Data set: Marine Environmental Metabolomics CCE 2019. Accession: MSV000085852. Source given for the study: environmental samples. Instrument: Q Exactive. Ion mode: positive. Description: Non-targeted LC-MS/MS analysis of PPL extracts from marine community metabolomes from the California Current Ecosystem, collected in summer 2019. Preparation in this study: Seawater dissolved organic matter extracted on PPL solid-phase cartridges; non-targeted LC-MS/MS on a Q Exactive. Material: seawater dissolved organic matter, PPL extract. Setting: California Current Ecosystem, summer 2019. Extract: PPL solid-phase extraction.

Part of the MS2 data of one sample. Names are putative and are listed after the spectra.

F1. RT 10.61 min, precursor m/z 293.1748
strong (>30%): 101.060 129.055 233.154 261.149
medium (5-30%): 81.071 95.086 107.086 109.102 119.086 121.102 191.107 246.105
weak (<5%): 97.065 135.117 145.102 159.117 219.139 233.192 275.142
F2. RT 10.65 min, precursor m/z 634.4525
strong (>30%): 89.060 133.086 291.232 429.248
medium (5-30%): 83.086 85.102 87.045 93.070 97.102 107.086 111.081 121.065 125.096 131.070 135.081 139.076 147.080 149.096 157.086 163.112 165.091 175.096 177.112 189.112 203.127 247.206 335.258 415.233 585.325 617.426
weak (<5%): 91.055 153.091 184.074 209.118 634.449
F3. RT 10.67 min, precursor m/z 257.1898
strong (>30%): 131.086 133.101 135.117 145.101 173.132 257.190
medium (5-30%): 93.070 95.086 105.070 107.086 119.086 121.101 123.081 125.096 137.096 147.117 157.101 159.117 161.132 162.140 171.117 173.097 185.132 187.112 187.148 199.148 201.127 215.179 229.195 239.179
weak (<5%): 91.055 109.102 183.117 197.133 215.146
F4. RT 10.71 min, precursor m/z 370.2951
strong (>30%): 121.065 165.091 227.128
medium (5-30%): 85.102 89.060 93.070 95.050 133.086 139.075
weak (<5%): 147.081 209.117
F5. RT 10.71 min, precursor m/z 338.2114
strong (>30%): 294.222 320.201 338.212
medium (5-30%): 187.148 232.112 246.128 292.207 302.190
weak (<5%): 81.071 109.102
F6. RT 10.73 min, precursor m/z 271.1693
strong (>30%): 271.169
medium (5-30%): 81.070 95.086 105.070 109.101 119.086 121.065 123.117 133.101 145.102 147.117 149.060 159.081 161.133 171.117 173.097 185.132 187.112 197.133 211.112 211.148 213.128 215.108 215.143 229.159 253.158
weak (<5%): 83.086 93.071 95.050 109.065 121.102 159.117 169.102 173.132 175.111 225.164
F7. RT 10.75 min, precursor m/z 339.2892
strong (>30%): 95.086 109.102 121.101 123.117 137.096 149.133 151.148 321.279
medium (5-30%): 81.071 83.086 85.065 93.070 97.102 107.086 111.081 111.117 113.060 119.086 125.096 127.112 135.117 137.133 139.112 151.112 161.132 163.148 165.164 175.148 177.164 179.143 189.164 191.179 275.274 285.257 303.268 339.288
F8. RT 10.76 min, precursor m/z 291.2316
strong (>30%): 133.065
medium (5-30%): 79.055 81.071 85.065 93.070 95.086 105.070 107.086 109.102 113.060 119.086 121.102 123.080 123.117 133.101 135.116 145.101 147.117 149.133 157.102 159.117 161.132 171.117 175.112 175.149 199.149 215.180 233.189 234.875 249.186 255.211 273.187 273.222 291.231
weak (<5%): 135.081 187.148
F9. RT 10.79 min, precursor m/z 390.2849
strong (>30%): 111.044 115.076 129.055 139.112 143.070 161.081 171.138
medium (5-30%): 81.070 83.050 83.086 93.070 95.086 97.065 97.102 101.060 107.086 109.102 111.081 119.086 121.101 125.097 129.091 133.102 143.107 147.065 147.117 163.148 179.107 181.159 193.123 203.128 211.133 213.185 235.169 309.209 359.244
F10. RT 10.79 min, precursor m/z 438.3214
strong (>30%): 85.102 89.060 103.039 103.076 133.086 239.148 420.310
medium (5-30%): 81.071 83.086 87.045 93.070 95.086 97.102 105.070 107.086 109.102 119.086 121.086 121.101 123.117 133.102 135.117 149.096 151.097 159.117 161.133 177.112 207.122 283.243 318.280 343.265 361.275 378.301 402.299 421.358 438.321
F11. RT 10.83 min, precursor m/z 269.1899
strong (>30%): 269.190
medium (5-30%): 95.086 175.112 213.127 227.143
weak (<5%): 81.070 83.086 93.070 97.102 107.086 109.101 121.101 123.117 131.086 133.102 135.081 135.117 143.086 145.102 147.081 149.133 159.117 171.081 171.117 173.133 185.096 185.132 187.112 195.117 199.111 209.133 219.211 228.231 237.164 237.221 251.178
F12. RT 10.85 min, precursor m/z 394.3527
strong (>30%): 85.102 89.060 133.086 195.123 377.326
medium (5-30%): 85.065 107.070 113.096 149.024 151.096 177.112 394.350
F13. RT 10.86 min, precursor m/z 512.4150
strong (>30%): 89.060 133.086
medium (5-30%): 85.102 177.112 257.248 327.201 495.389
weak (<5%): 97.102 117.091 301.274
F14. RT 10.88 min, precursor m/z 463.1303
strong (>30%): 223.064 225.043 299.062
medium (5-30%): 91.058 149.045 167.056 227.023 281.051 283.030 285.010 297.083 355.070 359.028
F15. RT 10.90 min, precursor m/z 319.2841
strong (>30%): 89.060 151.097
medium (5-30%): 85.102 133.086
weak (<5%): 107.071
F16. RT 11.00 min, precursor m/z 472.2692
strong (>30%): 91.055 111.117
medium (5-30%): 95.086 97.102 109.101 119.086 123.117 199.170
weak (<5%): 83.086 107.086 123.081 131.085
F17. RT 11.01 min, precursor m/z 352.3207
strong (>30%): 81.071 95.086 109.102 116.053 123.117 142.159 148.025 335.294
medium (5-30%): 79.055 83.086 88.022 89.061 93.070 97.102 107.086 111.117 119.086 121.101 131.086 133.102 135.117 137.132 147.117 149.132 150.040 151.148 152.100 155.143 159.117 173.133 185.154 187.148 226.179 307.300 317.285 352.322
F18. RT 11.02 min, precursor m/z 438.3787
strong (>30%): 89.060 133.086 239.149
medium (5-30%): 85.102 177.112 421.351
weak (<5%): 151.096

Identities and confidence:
F1 (293.1748): Likely formula C17H24O4 ([M+H]+, ion C17H25O4+).
Possible structures for C17H24O4 [M+H]+ (probability): COC(=O)CCCC(=O)c1cc(C(C)C)c(OC)cc1C, p=0.11; methyl 5-(4-ethoxy-2,3,6-trimethylphenyl)-5-oxopentanoate, CCOc1cc(C)c(C(=O)CCCC(=O)OC)c(C)c1C, p=0.06; not listed, p=0.83
F2 (634.4525): Tentative: Nonoxynol-9 (C33H60O10, [M+NH4]+), O(CCOCCOCCOCCOCCO)CCOCCOCCOCCOc1ccc(CCCCCCCCC)cc1, or a close isomer. Compound class: Benzenoids > Phenol ethers.
F3 (257.1898): The ion is C18H25O+.
F4 (370.2951): Likely formula C21H36O4 ([M+NH4]+, ion C21H40NO4+). Likely class: Phenol ethers.
Possible structures for C21H36O4 [M+NH4]+ (probability): CCCCCCC(C)(C)c1ccc(OCCOCCOCCO)cc1, p=0.29; not listed, p=0.71
F5 (338.2114): The ion is C22H28NO2+.
F6 (271.1693): The ion is C18H23O2+.
F7 (339.2892): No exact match. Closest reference: FA 18:2 ([M+H]+ 281.2475), shifted by +58.0419 (+C3H6O). Ion C21H39O3+, neutral C21H38O3. Treat the relationship as a lead only.
F8 (291.2316): Main product ions: 273.222 C19H29O+, 147.117 C11H15+, 133.065 C9H9O+, 109.102 C8H13+, 95.086 C7H11+, 85.065 C5H9O+. The ion is C19H31O2+.
F9 (390.2849): Likely formula C20H36O6 ([M+NH4]+, ion C20H40NO6+).
F10 (438.3214): The ion is C25H44NO5+.
F11 (269.1899): The ion is C19H25O+.
F12 (394.3527): Likely formula C21H44O5 ([M+NH4]+, ion C21H48NO5+). Likely class: Organooxygen compounds.
Possible structures for C21H44O5 [M+NH4]+ (probability): 2-[2-[2-(2-tridecoxyethoxy)ethoxy]ethoxy]ethanol, CCCCCCCCCCCCCOCCOCCOCCOCCO, p=0.39; 2-[2-[2-[2-(11-methyldodecoxy)ethoxy]ethoxy]ethoxy]ethanol, CC(C)CCCCCCCCCCOCCOCCOCCOCCO, p=0.11; CCCCCCCCCC(C)CCOCCOCCOCCOCCO (in silico), p=0.03; not listed, p=0.47
F13 (512.4150): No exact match. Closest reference: Polidocanol, CCCCCCCCCCCCOCCOCCOCCOCCOCCOCCOCCOCCOCCO ([M+NH4]+ 600.4681), shifted by -88.0524 (-C4H8O2). So [M+NH4]+ of C26H54O8. Treat the relationship as a lead only.
F14 (463.1303): Main product ions: 355.070 C19H10F3N2O2+, 297.083 C20H10FN2+, 91.058 C4H11S+. C23H25F3N2O5S, [M+H-2H2O]+, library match (level 2). SMILES c1cc(N2CC(C)N(S(=O)(=O)c3cccc4c3CC(C(=O)O)C4)C(C)C2)ccc1OC(F)(F)F
F15 (319.2841): Main product ions: 151.097 C6H15O4+, 85.102 C6H13+. C18H38O4, seen as [M+H]+. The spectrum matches Triethylene Glycol Monododecyl Ether, CCCCCCCCCCCCOCCOCCOCCO (MSI level 2). Chain, branch and double-bond positions are not determined.
F16 (472.2692): The ion is C27H38NO6+. Likely class: Benzene and substituted derivatives.
F17 (352.3207): The ion is C22H42NO2+.
F18 (438.3787): Fragments: 239.149 C10H23O6+, 151.096 C6H15O4+, 85.102 C6H13+. Likely formula C23H48O6 ([M+NH4]+, ion C23H52NO6+). Likely class: Organooxygen compounds.
Possible structures for C23H48O6 [M+NH4]+ (probability): 2-[2-[2-[2-(2-tridecoxyethoxy)ethoxy]ethoxy]ethoxy]ethanol, CCCCCCCCCCCCCOCCOCCOCCOCCOCCO, p=0.30; not listed, p=0.70
